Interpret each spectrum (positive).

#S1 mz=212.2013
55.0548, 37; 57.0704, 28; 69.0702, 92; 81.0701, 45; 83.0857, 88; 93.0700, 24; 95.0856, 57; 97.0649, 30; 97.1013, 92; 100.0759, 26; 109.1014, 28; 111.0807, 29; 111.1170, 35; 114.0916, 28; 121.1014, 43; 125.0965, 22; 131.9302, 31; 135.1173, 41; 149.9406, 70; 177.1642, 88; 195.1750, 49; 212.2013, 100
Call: Ion formula C13H26NO+; adduct and structure open. RT 5.7 min.
Annotated peaks: m/z 55.0548 C4H7+ (C9H19NO lost) | m/z 57.0704 C4H9+ (C9H17NO lost) | m/z 69.0702 C5H9+ (C8H17NO lost) | m/z 81.0701 C6H9+ (C7H17NO lost) | m/z 83.0857 C6H11+ (C7H15NO lost) | m/z 93.0700 C7H9+ (C6H17NO lost) | m/z 95.0856 C7H11+ (C6H15NO lost) | m/z 97.0649 C6H9O+ (C7H17N lost) | m/z 97.1013 C7H13+ (C6H13NO lost) | m/z 100.0759 C5H10NO+ (C8H16 lost) | m/z 109.1014 C8H13+ (C5H13NO lost) | m/z 111.0807 C7H11O+ (C6H15N lost) | m/z 111.1170 C8H15+ (C5H11NO lost) | m/z 114.0916 C6H12NO+ (C7H14 lost) | m/z 125.0965 C8H13O+ (C5H13N lost) | m/z 135.1173 C10H15+ (C3H11NO lost) | m/z 177.1642 C13H21+ (H2O + NH3 lost) | m/z 195.1750 C13H23O+ (NH3 lost) | m/z 212.2013 C13H26NO+ (precursor)

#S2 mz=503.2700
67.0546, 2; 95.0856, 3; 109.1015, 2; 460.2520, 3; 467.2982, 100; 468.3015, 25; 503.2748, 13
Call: Unknown. RT 5.2 min.

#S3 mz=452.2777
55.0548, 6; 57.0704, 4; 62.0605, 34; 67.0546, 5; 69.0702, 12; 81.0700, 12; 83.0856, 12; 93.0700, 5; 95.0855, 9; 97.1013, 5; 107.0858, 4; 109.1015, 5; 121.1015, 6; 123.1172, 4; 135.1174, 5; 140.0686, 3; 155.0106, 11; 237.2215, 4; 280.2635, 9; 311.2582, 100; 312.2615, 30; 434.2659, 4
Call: Lipid: LPE 16:1 (C21H42NO7P, [M+H]+). The chain is known only by its carbons and double bonds. RT 4.9 min.
Annotated peaks: m/z 55.0548 C4H7+ | m/z 62.0605 C2H8NO+ | m/z 67.0546 C5H7+ | m/z 69.0702 C5H9+ | m/z 81.0700 C6H9+ | m/z 83.0856 C6H11+ | m/z 93.0700 C7H9+ | m/z 95.0855 C7H11+ | m/z 97.1013 C7H13+ | m/z 109.1015 C8H13+ | m/z 121.1015 C9H13+ | m/z 123.1172 C9H15+ | m/z 135.1174 C10H15+ | m/z 155.0106 C3H8O5P+ | m/z 280.2635 C18H34NO+ (C3H9O6P lost) | m/z 311.2582 C19H35O3+ (C2H8NO4P lost)

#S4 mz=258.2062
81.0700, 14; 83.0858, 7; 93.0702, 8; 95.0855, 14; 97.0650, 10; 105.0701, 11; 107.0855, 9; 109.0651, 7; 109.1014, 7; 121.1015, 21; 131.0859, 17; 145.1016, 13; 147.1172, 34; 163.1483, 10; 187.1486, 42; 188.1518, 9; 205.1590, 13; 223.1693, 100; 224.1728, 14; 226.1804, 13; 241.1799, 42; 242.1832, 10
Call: Ion formula C14H28NO3+; adduct and structure open. RT 4.4 min.
Annotated peaks: m/z 81.0700 C6H9+ (C8H19NO3 lost) | m/z 83.0858 C6H11+ (C8H17NO3 lost) | m/z 93.0702 C7H9+ (C7H19NO3 lost) | m/z 95.0855 C7H11+ (C7H17NO3 lost) | m/z 97.0650 C6H9O+ (C8H19NO2 lost) | m/z 105.0701 C8H9+ (C6H19NO3 lost) | m/z 107.0855 C8H11+ (C6H17NO3 lost) | m/z 109.0651 C7H9O+ (C7H19NO2 lost) | m/z 109.1014 C8H13+ (C6H15NO3 lost) | m/z 121.1015 C9H13+ (C5H15NO3 lost) | m/z 131.0859 C10H11+ (C4H17NO3 lost) | m/z 145.1016 C11H13+ (C3H15NO3 lost) | m/z 147.1172 C11H15+ (C3H13NO3 lost) | m/z 163.1483 C12H19+ (C2H9NO3 lost) | m/z 187.1486 C14H19+ (H9NO3 lost) | m/z 205.1590 C14H21O+ (2 H2O + NH3 lost) | m/z 223.1693 C14H23O2+ (H2O + NH3 lost) | m/z 226.1804 C13H24NO2+ (CH4O lost) | m/z 241.1799 C14H25O3+ (NH3 lost)

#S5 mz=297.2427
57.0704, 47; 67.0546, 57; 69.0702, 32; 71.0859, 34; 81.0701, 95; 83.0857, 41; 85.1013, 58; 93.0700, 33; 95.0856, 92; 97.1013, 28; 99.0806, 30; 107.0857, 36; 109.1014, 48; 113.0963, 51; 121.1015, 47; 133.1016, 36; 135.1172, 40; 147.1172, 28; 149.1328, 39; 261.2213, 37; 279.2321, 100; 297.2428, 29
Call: Ion formula C18H33O3+; adduct and structure open. RT 4.9 min.
Annotated peaks: m/z 57.0704 C4H9+ | m/z 67.0546 C5H7+ | m/z 69.0702 C5H9+ | m/z 71.0859 C5H11+ | m/z 81.0701 C6H9+ | m/z 83.0857 C6H11+ | m/z 85.1013 C6H13+ | m/z 93.0700 C7H9+ | m/z 95.0856 C7H11+ | m/z 97.1013 C7H13+ | m/z 99.0806 C6H11O+ (C12H22O2 lost) | m/z 107.0857 C8H11+ (C10H22O3 lost) | m/z 109.1014 C8H13+ (C10H20O3 lost) | m/z 113.0963 C7H13O+ (C11H20O2 lost) | m/z 121.1015 C9H13+ (C9H20O3 lost) | m/z 133.1016 C10H13+ (C8H20O3 lost) | m/z 135.1172 C10H15+ (C8H18O3 lost) | m/z 147.1172 C11H15+ (C7H18O3 lost) | m/z 149.1328 C11H17+ (C7H16O3 lost) | m/z 261.2213 C18H29O+ (2 H2O lost) | m/z 279.2321 C18H31O2+ (H2O lost) | m/z 297.2428 C18H33O3+ (precursor)

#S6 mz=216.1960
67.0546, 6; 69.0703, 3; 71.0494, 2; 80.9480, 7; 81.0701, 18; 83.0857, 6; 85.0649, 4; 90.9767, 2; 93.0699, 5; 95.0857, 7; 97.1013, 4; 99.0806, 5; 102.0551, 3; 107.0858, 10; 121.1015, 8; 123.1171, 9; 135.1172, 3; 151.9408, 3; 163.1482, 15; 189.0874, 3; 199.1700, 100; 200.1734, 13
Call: Ion formula C12H26NO2+; adduct and structure open. Class: Organooxygen compounds. RT 4.2 min.
Annotated peaks: m/z 67.0546 C5H7+ (C7H19NO2 lost) | m/z 81.0701 C6H9+ (C6H17NO2 lost) | m/z 83.0857 C6H11+ (C6H15NO2 lost) | m/z 85.0649 C5H9O+ (C7H17NO lost) | m/z 93.0699 C7H9+ (C5H17NO2 lost) | m/z 95.0857 C7H11+ (C5H15NO2 lost) | m/z 99.0806 C6H11O+ (C6H15NO lost) | m/z 107.0858 C8H11+ (C4H15NO2 lost) | m/z 121.1015 C9H13+ (C3H13NO2 lost) | m/z 123.1171 C9H15+ (C3H11NO2 lost) | m/z 163.1482 C12H19+ (2 H2O + NH3 lost) | m/z 199.1700 C12H23O2+ (NH3 lost)

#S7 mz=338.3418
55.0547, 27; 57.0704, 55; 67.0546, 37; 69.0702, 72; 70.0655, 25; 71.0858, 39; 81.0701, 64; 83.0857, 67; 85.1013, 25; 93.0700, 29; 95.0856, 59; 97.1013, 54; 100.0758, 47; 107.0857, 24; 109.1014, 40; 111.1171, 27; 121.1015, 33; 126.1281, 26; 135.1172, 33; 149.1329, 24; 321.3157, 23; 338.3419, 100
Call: Level 3: C22H43NO | [M+H]+ | FA 22:1 amide or isomer. Class: fatty acid amide. RT 5.6 min.
Annotated peaks: m/z 55.0547 C4H7+ | m/z 57.0704 C4H9+ | m/z 67.0546 C5H7+ | m/z 69.0702 C5H9+ | m/z 71.0858 C5H11+ | m/z 81.0701 C6H9+ | m/z 83.0857 C6H11+ | m/z 85.1013 C6H13+ | m/z 93.0700 C7H9+ | m/z 95.0856 C7H11+ | m/z 97.1013 C7H13+ | m/z 100.0758 C5H10NO+ | m/z 107.0857 C8H11+ | m/z 109.1014 C8H13+ | m/z 111.1171 C8H15+ | m/z 121.1015 C9H13+ | m/z 135.1172 C10H15+ | m/z 149.1329 C11H17+ (C11H27NO lost) | m/z 321.3157 C22H41O+ (NH3 lost) | m/z 338.3419 C22H44NO+ (precursor)

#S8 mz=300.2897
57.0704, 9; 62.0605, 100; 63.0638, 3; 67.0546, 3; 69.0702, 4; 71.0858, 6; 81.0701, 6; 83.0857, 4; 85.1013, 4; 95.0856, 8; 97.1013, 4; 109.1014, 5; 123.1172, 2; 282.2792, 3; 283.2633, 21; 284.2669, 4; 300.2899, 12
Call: C18H37NO2, seen as [M+H]+. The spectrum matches Palmitoylethanolamide, CCCCCCCCCCCCCCCC(=O)NCCO (MSI level 2). Chain isomers are possible. Compound class: Carboximidic acids and derivatives. RT 5.5 min.
Annotated peaks: m/z 57.0704 C4H9+ | m/z 62.0605 C2H8NO+ | m/z 67.0546 C5H7+ | m/z 69.0702 C5H9+ | m/z 71.0858 C5H11+ | m/z 81.0701 C6H9+ | m/z 83.0857 C6H11+ | m/z 85.1013 C6H13+ | m/z 95.0856 C7H11+ | m/z 97.1013 C7H13+ | m/z 109.1014 C8H13+ (C10H25NO2 lost) | m/z 123.1172 C9H15+ (C9H23NO2 lost) | m/z 282.2792 C18H36NO+ (H2O lost) | m/z 283.2633 C18H35O2+ (NH3 lost) | m/z 300.2899 C18H38NO2+ (precursor)

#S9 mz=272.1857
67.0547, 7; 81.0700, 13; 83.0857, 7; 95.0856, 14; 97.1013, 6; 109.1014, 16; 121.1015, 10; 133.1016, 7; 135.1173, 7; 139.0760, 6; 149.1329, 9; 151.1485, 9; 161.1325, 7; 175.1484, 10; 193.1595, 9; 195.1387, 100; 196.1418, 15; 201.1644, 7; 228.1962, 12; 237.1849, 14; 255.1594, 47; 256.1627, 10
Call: Ion formula C14H26NO4+; adduct and structure open. RT 4.1 min.
Annotated peaks: m/z 67.0547 C5H7+ | m/z 81.0700 C6H9+ (C8H17NO4 lost) | m/z 83.0857 C6H11+ (C8H15NO4 lost) | m/z 95.0856 C7H11+ (C7H15NO4 lost) | m/z 97.1013 C7H13+ (C7H13NO4 lost) | m/z 109.1014 C8H13+ (C6H13NO4 lost) | m/z 121.1015 C9H13+ (C5H13NO4 lost) | m/z 133.1016 C10H13+ (C4H13NO4 lost) | m/z 135.1173 C10H15+ (C4H11NO4 lost) | m/z 139.0760 C8H11O2+ (C6H15NO2 lost) | m/z 149.1329 C11H17+ (C3H9NO4 lost) | m/z 151.1485 C11H19+ (C3H7NO4 lost) | m/z 161.1325 C12H17+ (C2H9NO4 lost) | m/z 175.1484 C13H19+ (CH7NO4 lost) | m/z 193.1595 C13H21O+ (CH5NO3 lost) | m/z 195.1387 C12H19O2+ (C2H7NO2 lost) | m/z 228.1962 C13H26NO2+ (CO2 lost) | m/z 255.1594 C14H23O4+ (NH3 lost)

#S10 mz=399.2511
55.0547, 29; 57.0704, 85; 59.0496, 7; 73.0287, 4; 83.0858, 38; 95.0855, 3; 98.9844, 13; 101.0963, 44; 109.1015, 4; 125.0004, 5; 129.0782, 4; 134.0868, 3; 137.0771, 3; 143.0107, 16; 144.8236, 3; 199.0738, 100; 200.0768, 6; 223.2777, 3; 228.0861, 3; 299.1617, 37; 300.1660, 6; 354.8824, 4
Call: Tri(butoxyethyl)phosphate, CCCCOCCOP(=O)(OCCOCCCC)OCCOCCCC; C18H39O7P, [M+H]+. No standard was run. Class: Organic phosphoric acids and derivatives. RT 6.1 min.
Chance of each structure for C18H39O7P [M+H]+: Tri(butoxyethyl)phosphate, CCCCOCCOP(=O)(OCCOCCCC)OCCOCCCC: 96% | something else: 4%
Annotated peaks: m/z 55.0547 C4H7+ | m/z 57.0704 C4H9+ from *CCCC | m/z 59.0496 C3H7O+ | m/z 83.0858 C6H11+ | m/z 98.9844 H4O4P+ | m/z 101.0963 C6H13O+ from *CCOCCCC | m/z 125.0004 C2H6O4P+ | m/z 143.0107 C2H8O5P+ | m/z 199.0738 C6H16O5P+ | m/z 299.1617 C12H28O6P+ from *OP(=O)(OCCOCCCC)OCCOCCCC

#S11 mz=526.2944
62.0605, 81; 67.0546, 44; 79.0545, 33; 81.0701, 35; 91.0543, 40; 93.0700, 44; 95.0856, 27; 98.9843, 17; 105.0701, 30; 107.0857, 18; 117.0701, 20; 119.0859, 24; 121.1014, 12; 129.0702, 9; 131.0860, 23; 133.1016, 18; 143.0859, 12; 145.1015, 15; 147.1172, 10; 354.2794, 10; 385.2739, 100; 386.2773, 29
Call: Level 3: LPE 22:6 | C27H44NO7P | [M+H]+. RT 5.0 min.
Annotated peaks: m/z 62.0605 C2H8NO+ | m/z 67.0546 C5H7+ | m/z 79.0545 C6H7+ | m/z 81.0701 C6H9+ | m/z 91.0543 C7H7+ | m/z 93.0700 C7H9+ | m/z 95.0856 C7H11+ | m/z 98.9843 H4O4P+ | m/z 105.0701 C8H9+ | m/z 107.0857 C8H11+ | m/z 117.0701 C9H9+ | m/z 119.0859 C9H11+ | m/z 121.1014 C9H13+ | m/z 129.0702 C10H9+ | m/z 131.0860 C10H11+ | m/z 133.1016 C10H13+ | m/z 143.0859 C11H11+ | m/z 145.1015 C11H13+ | m/z 147.1172 C11H15+ | m/z 354.2794 C24H36NO+ (C3H9O6P lost) | m/z 385.2739 C25H37O3+ (C2H8NO4P lost)

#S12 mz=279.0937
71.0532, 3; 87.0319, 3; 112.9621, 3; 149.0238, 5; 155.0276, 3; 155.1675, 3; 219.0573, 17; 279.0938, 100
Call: Not annotated. RT 6.7 min.

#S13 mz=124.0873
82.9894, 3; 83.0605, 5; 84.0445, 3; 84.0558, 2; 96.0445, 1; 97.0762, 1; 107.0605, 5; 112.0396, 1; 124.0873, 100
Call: Ion formula C6H10N3+; adduct and structure open. Class: Diazines. RT 5.1 min.
Annotated peaks: m/z 83.0605 C4H7N2+ (C2H3N lost) | m/z 84.0558 C3H6N3+ (C3H4 lost) | m/z 97.0762 C5H9N2+ (HCN lost) | m/z 107.0605 C6H7N2+ (NH3 lost) | m/z 124.0873 C6H10N3+ (precursor)

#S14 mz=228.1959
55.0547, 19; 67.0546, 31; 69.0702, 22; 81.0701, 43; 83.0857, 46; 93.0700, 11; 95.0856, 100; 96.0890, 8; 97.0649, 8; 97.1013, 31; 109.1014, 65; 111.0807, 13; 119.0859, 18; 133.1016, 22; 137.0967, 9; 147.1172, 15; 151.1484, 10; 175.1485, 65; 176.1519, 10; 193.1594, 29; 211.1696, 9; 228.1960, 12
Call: Ion formula C13H26NO2+; adduct and structure open. Class: Fatty Acyls. RT 5.5 min.
Annotated peaks: m/z 55.0547 C4H7+ (C9H19NO2 lost) | m/z 67.0546 C5H7+ (C8H19NO2 lost) | m/z 69.0702 C5H9+ (C8H17NO2 lost) | m/z 81.0701 C6H9+ (C7H17NO2 lost) | m/z 83.0857 C6H11+ (C7H15NO2 lost) | m/z 93.0700 C7H9+ (C6H17NO2 lost) | m/z 95.0856 C7H11+ (C6H15NO2 lost) | m/z 97.0649 C6H9O+ (C7H17NO lost) | m/z 97.1013 C7H13+ (C6H13NO2 lost) | m/z 109.1014 C8H13+ (C5H13NO2 lost) | m/z 111.0807 C7H11O+ (C6H15NO lost) | m/z 119.0859 C9H11+ (C4H15NO2 lost) | m/z 133.1016 C10H13+ (C3H13NO2 lost) | m/z 147.1172 C11H15+ (C2H11NO2 lost) | m/z 151.1484 C11H19+ (C2H7NO2 lost) | m/z 175.1485 C13H19+ (2 H2O + NH3 lost) | m/z 193.1594 C13H21O+ (H2O + NH3 lost) | m/z 211.1696 C13H23O2+ (NH3 lost) | m/z 228.1960 C13H26NO2+ (precursor)

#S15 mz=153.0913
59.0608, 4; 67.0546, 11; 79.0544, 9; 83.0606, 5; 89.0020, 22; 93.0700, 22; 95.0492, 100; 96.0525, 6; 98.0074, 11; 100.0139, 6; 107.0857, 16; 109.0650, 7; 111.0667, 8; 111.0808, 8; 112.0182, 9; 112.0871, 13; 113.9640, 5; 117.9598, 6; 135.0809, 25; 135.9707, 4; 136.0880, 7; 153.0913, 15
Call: Ion formula C9H13O2+; adduct and structure open. RT 5.4 min.
Annotated peaks: m/z 67.0546 C5H7+ (C4H6O2 lost) | m/z 79.0544 C6H7+ (C3H6O2 lost) | m/z 93.0700 C7H9+ (C2H4O2 lost) | m/z 95.0492 C6H7O+ (C3H6O lost) | m/z 107.0857 C8H11+ (CH2O2 lost) | m/z 109.0650 C7H9O+ (C2H4O lost) | m/z 111.0808 C7H11O+ (C2H2O lost) | m/z 135.0809 C9H11O+ (H2O lost) | m/z 153.0913 C9H13O2+ (precursor)

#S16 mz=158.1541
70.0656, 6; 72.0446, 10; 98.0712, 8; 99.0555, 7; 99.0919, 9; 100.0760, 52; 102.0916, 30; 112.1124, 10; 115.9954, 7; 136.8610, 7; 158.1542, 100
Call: Ion formula C9H20NO+; adduct and structure open. May be an in-source fragment. RT 6.6 min.
Annotated peaks: m/z 70.0656 C4H8N+ (C5H12O lost) | m/z 72.0446 C3H6NO+ (C6H14 lost) | m/z 100.0760 C5H10NO+ (C4H10 lost) | m/z 102.0916 C5H12NO+ (C4H8 lost) | m/z 112.1124 C7H14N+ (C2H6O lost) | m/z 158.1542 C9H20NO+ (precursor)

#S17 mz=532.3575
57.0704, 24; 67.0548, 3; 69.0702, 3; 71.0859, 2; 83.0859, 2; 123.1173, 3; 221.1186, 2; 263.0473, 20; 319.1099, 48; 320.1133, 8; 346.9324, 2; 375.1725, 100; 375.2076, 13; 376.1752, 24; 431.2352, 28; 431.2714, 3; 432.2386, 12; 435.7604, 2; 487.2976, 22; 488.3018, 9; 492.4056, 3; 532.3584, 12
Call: No confident match or formula. RT 6.1 min.

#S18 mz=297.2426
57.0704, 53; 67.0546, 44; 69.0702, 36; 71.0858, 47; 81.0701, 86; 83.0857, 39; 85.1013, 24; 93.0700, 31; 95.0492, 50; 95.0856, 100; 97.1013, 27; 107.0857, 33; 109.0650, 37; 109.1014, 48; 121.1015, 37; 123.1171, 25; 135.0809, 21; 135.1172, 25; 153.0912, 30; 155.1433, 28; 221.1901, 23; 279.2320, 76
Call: Ion formula C18H33O3+; adduct and structure open. RT 5.4 min.
Annotated peaks: m/z 57.0704 C4H9+ | m/z 67.0546 C5H7+ | m/z 69.0702 C5H9+ | m/z 71.0858 C5H11+ | m/z 81.0701 C6H9+ | m/z 83.0857 C6H11+ | m/z 85.1013 C6H13+ | m/z 93.0700 C7H9+ | m/z 95.0492 C6H7O+ | m/z 95.0856 C7H11+ | m/z 97.1013 C7H13+ | m/z 107.0857 C8H11+ (C10H22O3 lost) | m/z 109.0650 C7H9O+ (C11H24O2 lost) | m/z 109.1014 C8H13+ (C10H20O3 lost) | m/z 121.1015 C9H13+ (C9H20O3 lost) | m/z 123.1171 C9H15+ (C9H18O3 lost) | m/z 135.0809 C9H11O+ (C9H22O2 lost) | m/z 135.1172 C10H15+ (C8H18O3 lost) | m/z 153.0912 C9H13O2+ (C9H20O lost) | m/z 155.1433 C10H19O+ (C8H14O2 lost) | m/z 221.1901 C15H25O+ (C3H8O2 lost) | m/z 279.2320 C18H31O2+ (H2O lost)

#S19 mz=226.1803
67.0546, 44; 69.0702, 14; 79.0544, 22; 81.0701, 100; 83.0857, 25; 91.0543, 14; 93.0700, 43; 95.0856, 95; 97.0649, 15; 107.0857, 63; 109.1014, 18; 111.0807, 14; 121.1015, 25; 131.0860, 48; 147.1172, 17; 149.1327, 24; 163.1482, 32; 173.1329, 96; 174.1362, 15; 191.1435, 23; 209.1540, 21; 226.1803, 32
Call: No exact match. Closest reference: Brassylic acid, O=C(O)CCCCCCCCCCCC(=O)O ([M+H-H2O]+ 227.1642), shifted by -0.9840 (+HN -O). That gives C13H24NO2+. Reads as O replaced by NH (such as acid to amide). The scaffold is a hypothesis. RT 5.7 min.
Annotated peaks: m/z 79.0544 C6H7+ (C7H17NO2 lost) | m/z 81.0701 C6H9+ (C7H15NO2 lost) | m/z 83.0857 C6H11+ (C7H13NO2 lost) | m/z 91.0543 C7H7+ (C6H17NO2 lost) | m/z 93.0700 C7H9+ (C6H15NO2 lost) | m/z 95.0856 C7H11+ (C6H13NO2 lost) | m/z 97.0649 C6H9O+ (C7H15NO lost) | m/z 107.0857 C8H11+ (C5H13NO2 lost) | m/z 109.1014 C8H13+ (C5H11NO2 lost) | m/z 111.0807 C7H11O+ (C6H13NO lost) | m/z 121.1015 C9H13+ (C4H11NO2 lost) | m/z 131.0860 C10H11+ (C3H13NO2 lost) | m/z 147.1172 C11H15+ (C2H9NO2 lost) | m/z 149.1327 C11H17+ (C2H7NO2 lost) | m/z 163.1482 C12H19+ (CH5NO2 lost) | m/z 173.1329 C13H17+ (2 H2O + NH3 lost) | m/z 191.1435 C13H19O+ (H2O + NH3 lost) | m/z 209.1540 C13H21O2+ (NH3 lost) | m/z 226.1803 C13H24NO2+ (precursor)

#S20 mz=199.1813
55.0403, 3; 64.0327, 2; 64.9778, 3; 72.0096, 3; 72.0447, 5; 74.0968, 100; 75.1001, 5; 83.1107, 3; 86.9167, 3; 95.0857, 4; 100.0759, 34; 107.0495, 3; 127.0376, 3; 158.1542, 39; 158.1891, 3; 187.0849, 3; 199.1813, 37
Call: Ion formula C11H23N2O+; adduct and structure open. Class: Organic carbonic acids and derivatives. RT 6.6 min.
Annotated peaks: m/z 72.0447 C3H6NO+ (C8H17N lost) | m/z 74.0968 C4H12N+ (C7H11NO lost) | m/z 100.0759 C5H10NO+ (C6H13N lost) | m/z 158.1542 C9H20NO+ (C2H3N lost) | m/z 199.1813 C11H23N2O+ (precursor)

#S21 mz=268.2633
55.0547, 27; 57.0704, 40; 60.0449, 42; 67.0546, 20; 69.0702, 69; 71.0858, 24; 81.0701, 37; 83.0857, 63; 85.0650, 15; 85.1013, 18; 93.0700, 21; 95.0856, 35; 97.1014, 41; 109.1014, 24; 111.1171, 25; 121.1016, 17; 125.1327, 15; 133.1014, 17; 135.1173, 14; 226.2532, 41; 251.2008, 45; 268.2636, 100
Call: Ion formula C17H34NO+; adduct and structure open. RT 4.8 min.
Chance of each structure for C17H33NO [M+H]+: N-[(E)-pentadec-2-enyl]acetamide, CCCCCCCCCCCCC=CCNC(C)=O: 10% | something else: 90%
Annotated peaks: m/z 55.0547 C4H7+ | m/z 57.0704 C4H9+ | m/z 60.0449 C2H6NO+ | m/z 67.0546 C5H7+ | m/z 69.0702 C5H9+ (C12H25NO lost) | m/z 71.0858 C5H11+ (C12H23NO lost) | m/z 81.0701 C6H9+ (C11H25NO lost) | m/z 83.0857 C6H11+ (C11H23NO lost) | m/z 85.0650 C5H9O+ (C12H25N lost) | m/z 85.1013 C6H13+ (C11H21NO lost) | m/z 93.0700 C7H9+ (C10H25NO lost) | m/z 95.0856 C7H11+ (C10H23NO lost) | m/z 97.1014 C7H13+ (C10H21NO lost) | m/z 109.1014 C8H13+ (C9H21NO lost) | m/z 111.1171 C8H15+ (C9H19NO lost) | m/z 121.1016 C9H13+ (C8H21NO lost) | m/z 125.1327 C9H17+ (C8H17NO lost) | m/z 133.1014 C10H13+ (C7H21NO lost) | m/z 135.1173 C10H15+ (C7H19NO lost) | m/z 226.2532 C15H32N+ (C2H2O lost) | m/z 268.2636 C17H34NO+ (precursor)

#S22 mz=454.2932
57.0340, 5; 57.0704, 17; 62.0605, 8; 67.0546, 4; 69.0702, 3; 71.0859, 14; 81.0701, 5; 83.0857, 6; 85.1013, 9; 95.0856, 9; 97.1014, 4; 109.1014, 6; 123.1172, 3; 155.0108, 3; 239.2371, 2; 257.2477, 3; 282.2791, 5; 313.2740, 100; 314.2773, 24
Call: LPE 16:0, C21H44NO7P, [M+H]+; lysophosphatidylethanolamine by its class-specific fragments. RT 5.1 min.
Annotated peaks: m/z 57.0340 C3H5O+ | m/z 57.0704 C4H9+ | m/z 62.0605 C2H8NO+ | m/z 71.0859 C5H11+ | m/z 81.0701 C6H9+ | m/z 83.0857 C6H11+ | m/z 85.1013 C6H13+ | m/z 95.0856 C7H11+ | m/z 109.1014 C8H13+ | m/z 282.2791 C18H36NO+ (C3H9O6P lost) | m/z 313.2740 C19H37O3+ (C2H8NO4P lost)

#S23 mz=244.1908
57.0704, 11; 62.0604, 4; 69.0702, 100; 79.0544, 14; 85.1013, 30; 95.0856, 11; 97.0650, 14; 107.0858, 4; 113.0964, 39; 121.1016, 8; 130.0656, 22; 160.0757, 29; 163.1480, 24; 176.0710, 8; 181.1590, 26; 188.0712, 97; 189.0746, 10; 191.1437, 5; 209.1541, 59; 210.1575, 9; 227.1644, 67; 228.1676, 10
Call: Likely formula C13H22O3 ([M+NH4]+, ion C13H26NO3+). RT 4.6 min.
Annotated peaks: m/z 57.0704 C4H9+ (C9H17NO3 lost) | m/z 69.0702 C5H9+ (C8H17NO3 lost) | m/z 79.0544 C6H7+ (C7H19NO3 lost) | m/z 85.1013 C6H13+ (C7H13NO3 lost) | m/z 95.0856 C7H11+ (C6H15NO3 lost) | m/z 97.0650 C6H9O+ (C7H17NO2 lost) | m/z 107.0858 C8H11+ (C5H15NO3 lost) | m/z 113.0964 C7H13O+ (C6H13NO2 lost) | m/z 121.1016 C9H13+ (C4H13NO3 lost) | m/z 163.1480 C12H19+ (CH7NO3 lost) | m/z 181.1590 C12H21O+ (CH5NO2 lost) | m/z 191.1437 C13H19O+ (2 H2O + NH3 lost) | m/z 209.1541 C13H21O2+ (H2O + NH3 lost) | m/z 227.1644 C13H23O3+ (NH3 lost)

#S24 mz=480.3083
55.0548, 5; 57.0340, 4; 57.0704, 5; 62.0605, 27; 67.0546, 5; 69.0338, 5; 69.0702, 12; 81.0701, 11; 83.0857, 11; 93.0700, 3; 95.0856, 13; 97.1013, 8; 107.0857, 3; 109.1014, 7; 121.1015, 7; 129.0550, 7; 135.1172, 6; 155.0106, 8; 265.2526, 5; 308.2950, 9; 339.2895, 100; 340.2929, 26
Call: Fragments are those of a lysophosphatidylethanolamine. Mass fits LPE 18:1, C23H46NO7P, as [M+H]+. Double-bond position and branching are not determined. RT 5.2 min.
Annotated peaks: m/z 55.0548 C4H7+ | m/z 57.0704 C4H9+ | m/z 62.0605 C2H8NO+ | m/z 67.0546 C5H7+ | m/z 69.0338 C4H5O+ | m/z 69.0702 C5H9+ | m/z 81.0701 C6H9+ | m/z 83.0857 C6H11+ | m/z 95.0856 C7H11+ | m/z 97.1013 C7H13+ | m/z 109.1014 C8H13+ | m/z 121.1015 C9H13+ | m/z 129.0550 C6H9O3+ | m/z 135.1172 C10H15+ | m/z 155.0106 C3H8O5P+ | m/z 265.2526 C18H33O+ | m/z 308.2950 C20H38NO+ (C3H9O6P lost) | m/z 339.2895 C21H39O3+ (C2H8NO4P lost)

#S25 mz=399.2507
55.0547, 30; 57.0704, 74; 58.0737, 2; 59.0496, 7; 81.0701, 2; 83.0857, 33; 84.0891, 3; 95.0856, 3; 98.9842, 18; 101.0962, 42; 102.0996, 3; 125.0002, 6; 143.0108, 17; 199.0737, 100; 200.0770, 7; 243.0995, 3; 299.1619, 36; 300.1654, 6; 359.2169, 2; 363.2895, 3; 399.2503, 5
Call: Tri(butoxyethyl)phosphate, CCCCOCCOP(=O)(OCCOCCCC)OCCOCCCC; C18H39O7P, [M+H]+. No standard was run. Class: Organic phosphoric acids and derivatives. RT 5.3 min.
Chance of each structure for C18H39O7P [M+H]+: Tri(butoxyethyl)phosphate, CCCCOCCOP(=O)(OCCOCCCC)OCCOCCCC: 97% | something else: 3%
Annotated peaks: m/z 55.0547 C4H7+ | m/z 57.0704 C4H9+ from *CCCC | m/z 59.0496 C3H7O+ | m/z 83.0857 C6H11+ | m/z 98.9842 H4O4P+ | m/z 101.0962 C6H13O+ from *CCOCCCC | m/z 125.0002 C2H6O4P+ | m/z 143.0108 C2H8O5P+ | m/z 199.0737 C6H16O5P+ | m/z 299.1619 C12H28O6P+ from *OP(=O)(OCCOCCCC)OCCOCCCC | m/z 399.2503 C18H40O7P+ (precursor)

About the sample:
Sample origin: Mus musculus
Mass spectrometer: Q Exactive
This injection: material: blood plasma; time: 10 weeks
Data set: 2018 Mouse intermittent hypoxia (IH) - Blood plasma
